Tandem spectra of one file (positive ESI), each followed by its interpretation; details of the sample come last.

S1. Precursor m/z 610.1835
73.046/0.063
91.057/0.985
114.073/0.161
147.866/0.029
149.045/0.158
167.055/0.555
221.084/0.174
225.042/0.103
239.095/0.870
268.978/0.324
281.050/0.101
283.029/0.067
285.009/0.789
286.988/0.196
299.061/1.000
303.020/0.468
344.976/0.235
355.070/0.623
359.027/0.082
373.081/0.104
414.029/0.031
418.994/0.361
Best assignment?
No annotation. It comes off at 1351 s.

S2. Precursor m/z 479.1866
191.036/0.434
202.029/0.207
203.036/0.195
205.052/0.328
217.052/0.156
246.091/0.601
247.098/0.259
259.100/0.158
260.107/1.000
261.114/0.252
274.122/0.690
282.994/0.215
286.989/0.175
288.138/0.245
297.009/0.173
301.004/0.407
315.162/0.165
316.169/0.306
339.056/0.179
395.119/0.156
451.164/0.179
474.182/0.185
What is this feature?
Not annotated. It comes off at 1494 s.

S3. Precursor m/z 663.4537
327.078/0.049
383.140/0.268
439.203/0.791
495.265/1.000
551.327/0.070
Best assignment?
Not annotated. It comes off at 1376 s.

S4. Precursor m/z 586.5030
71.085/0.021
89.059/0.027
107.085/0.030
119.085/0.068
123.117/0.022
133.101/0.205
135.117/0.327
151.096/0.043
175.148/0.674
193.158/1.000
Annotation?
Tentative composition C34H68NO6+. It comes off at 1323 s.
Annotated peaks: 119.085 C9H11+ | 133.101 C10H13+ | 135.117 C10H15+ | 151.096 C6H15O4+ | 175.148 C13H19+ | 193.158 C13H21O+

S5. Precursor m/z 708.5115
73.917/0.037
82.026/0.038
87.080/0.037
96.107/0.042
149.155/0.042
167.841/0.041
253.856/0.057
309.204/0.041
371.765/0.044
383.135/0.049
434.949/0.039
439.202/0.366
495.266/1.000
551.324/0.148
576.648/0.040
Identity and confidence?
Unknown. It comes off at 1384 s.

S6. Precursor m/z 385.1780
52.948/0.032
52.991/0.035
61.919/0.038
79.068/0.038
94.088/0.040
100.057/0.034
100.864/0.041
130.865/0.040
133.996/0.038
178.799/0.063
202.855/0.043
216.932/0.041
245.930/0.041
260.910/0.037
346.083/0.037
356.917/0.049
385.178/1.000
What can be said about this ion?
No confident match or formula. It comes off at 1443 s.

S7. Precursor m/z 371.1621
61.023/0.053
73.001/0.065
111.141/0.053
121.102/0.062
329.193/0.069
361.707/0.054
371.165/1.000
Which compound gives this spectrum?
No confident match or formula. It comes off at 1473 s.

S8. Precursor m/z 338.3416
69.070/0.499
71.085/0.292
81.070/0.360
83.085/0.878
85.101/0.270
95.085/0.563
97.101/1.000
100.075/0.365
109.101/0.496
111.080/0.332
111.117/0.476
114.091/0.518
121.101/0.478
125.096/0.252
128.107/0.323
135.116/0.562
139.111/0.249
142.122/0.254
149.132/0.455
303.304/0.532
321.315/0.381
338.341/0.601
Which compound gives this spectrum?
Lipid FA 22:1 amide (C22H43NO, [M+H]+), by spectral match. Compound class: fatty acid amide. It comes off at 1338 s.
Annotated peaks: 69.070 C5H9+ | 71.085 C5H11+ | 81.070 C6H9+ | 83.085 C6H11+ | 85.101 C6H13+ | 95.085 C7H11+ | 97.101 C7H13+ | 100.075 C5H10NO+ | 109.101 C8H13+ | 111.080 C7H11O+ | 111.117 C8H15+ | 114.091 C6H12NO+ | 121.101 C9H13+ | 125.096 C8H13O+ | 128.107 C7H14NO+ | 135.116 C10H15+ | 139.111 C9H15O+ loss of C13H29N | 142.122 C8H16NO+ loss of C14H28 | 149.132 C11H17+ loss of C11H27NO | 303.304 C22H39+ loss of H2O + NH3 | 321.315 C22H41O+ loss of NH3 | 338.341 precursor

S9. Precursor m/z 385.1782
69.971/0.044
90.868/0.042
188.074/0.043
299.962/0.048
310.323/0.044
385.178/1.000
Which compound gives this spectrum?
Unknown. It comes off at 1418 s.

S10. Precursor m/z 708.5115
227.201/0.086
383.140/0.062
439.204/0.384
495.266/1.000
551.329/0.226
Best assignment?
No confident match or formula. It comes off at 1375 s.

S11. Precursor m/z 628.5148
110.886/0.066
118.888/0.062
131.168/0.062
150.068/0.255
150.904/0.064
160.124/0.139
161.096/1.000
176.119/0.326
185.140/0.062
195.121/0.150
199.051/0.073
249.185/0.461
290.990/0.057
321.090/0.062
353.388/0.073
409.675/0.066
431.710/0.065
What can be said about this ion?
Not annotated. It comes off at 1387 s.

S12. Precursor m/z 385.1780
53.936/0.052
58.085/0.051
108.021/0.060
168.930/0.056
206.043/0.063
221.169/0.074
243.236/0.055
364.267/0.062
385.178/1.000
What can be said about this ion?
Unassigned. It comes off at 1419 s.

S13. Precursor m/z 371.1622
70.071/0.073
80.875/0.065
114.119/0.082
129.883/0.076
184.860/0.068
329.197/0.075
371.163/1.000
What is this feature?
Unknown. It comes off at 1475 s.

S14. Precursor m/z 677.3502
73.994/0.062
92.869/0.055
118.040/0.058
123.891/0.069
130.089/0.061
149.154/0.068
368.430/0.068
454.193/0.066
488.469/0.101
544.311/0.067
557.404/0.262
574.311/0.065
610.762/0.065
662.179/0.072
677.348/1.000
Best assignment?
No annotation. It comes off at 1442 s.

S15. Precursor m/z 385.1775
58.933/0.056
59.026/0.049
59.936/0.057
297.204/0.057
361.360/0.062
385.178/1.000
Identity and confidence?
No annotation. It comes off at 1434 s.

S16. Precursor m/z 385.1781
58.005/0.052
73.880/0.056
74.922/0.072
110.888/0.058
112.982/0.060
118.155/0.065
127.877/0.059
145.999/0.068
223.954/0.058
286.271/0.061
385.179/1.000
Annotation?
Unknown. It comes off at 1433 s.

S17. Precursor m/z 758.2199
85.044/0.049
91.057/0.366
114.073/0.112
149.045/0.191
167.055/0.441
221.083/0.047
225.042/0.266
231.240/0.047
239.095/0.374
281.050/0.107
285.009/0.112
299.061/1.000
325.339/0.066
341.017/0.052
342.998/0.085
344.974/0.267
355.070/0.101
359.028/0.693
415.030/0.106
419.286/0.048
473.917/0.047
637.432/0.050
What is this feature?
Not annotated. It comes off at 1440 s.

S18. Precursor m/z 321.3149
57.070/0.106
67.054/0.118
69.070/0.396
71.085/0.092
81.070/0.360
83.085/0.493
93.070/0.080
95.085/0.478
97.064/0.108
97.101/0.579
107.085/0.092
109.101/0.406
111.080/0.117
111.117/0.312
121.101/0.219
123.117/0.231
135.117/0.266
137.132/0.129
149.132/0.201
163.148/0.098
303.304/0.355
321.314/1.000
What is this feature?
Composition C22H41O+; not identified further. Class: Fatty Acyls. It comes off at 1329 s.
Annotated peaks: 57.070 C4H9+ | 67.054 C5H7+ | 69.070 C5H9+ | 71.085 C5H11+ | 81.070 C6H9+ | 83.085 C6H11+ | 93.070 C7H9+ | 95.085 C7H11+ | 97.064 C6H9O+ | 97.101 C7H13+ | 107.085 C8H11+ | 109.101 C8H13+ | 111.080 C7H11O+ | 111.117 C8H15+ | 121.101 C9H13+ | 123.117 C9H15+ loss of C13H26O | 135.117 C10H15+ loss of C12H26O | 137.132 C10H17+ loss of C12H24O | 149.132 C11H17+ loss of C11H24O | 163.148 C12H19+ loss of C10H22O | 303.304 C22H39+ loss of H2O | 321.314 precursor

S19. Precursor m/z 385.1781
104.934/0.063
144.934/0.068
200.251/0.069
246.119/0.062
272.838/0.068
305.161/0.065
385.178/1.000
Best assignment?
Unknown. It comes off at 1428 s.

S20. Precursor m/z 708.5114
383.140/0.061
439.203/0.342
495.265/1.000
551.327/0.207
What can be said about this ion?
No confident match or formula. It comes off at 1373 s.

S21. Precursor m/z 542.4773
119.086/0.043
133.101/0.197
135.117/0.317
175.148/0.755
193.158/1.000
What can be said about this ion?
Formula C32H60O5 ([M+NH4]+), rings plus double bonds: 3. No structure assigned. It comes off at 1333 s.
Annotated peaks: 119.086 C9H11+ | 133.101 C10H13+ | 135.117 C10H15+ | 175.148 C13H19+ | 193.158 C13H21O+

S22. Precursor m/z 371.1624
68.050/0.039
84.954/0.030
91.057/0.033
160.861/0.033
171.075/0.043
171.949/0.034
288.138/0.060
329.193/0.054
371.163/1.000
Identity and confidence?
Not annotated. It comes off at 1461 s.

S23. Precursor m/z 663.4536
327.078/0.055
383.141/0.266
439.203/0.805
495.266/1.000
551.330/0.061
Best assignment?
No annotation. It comes off at 1377 s.

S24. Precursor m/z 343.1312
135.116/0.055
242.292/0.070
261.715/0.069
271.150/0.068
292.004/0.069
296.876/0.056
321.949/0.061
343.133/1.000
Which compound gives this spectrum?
Unknown. It comes off at 1465 s.

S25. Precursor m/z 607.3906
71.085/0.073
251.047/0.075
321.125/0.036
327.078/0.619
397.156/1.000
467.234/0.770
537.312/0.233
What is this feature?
C38H56O4P+; most likely C38H55O4P as [M+H]+. No structure assigned. Class: Organic phosphoric acids and derivatives. It comes off at 1464 s.
Candidates for C38H55O4P [M+H]+, with the chance of each: CCC(C)(C)c1ccc(OP(=O)(Oc2ccccc2)Oc2ccc(C(C)(C)CC)cc2C(C)(C)CC)c(C(C)(C)CC)c1 (in silico): 0.11 | CCC(C)(C)c1ccc(OP(=O)(Oc2ccc(C(C)(C)CC)cc2)Oc2ccc(C(C)(C)CC)cc2C(C)(C)CC)cc1 (in silico): 0.05 | other: 0.84
Annotated peaks: 71.085 C5H11+ | 251.047 C12H12O4P+ | 327.078 C18H16O4P+ | 397.156 C23H26O4P+ | 467.234 C28H36O4P+ loss of C10H20 | 537.312 C33H46O4P+ loss of C5H10

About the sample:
Source given for the study: environmental samples
Acquired on: Q Exactive
Preparation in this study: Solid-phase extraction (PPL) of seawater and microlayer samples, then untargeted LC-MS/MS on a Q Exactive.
Extract: solid-phase extraction (PPL)
Material: filter
Setting: seaspray mesocosm
Title: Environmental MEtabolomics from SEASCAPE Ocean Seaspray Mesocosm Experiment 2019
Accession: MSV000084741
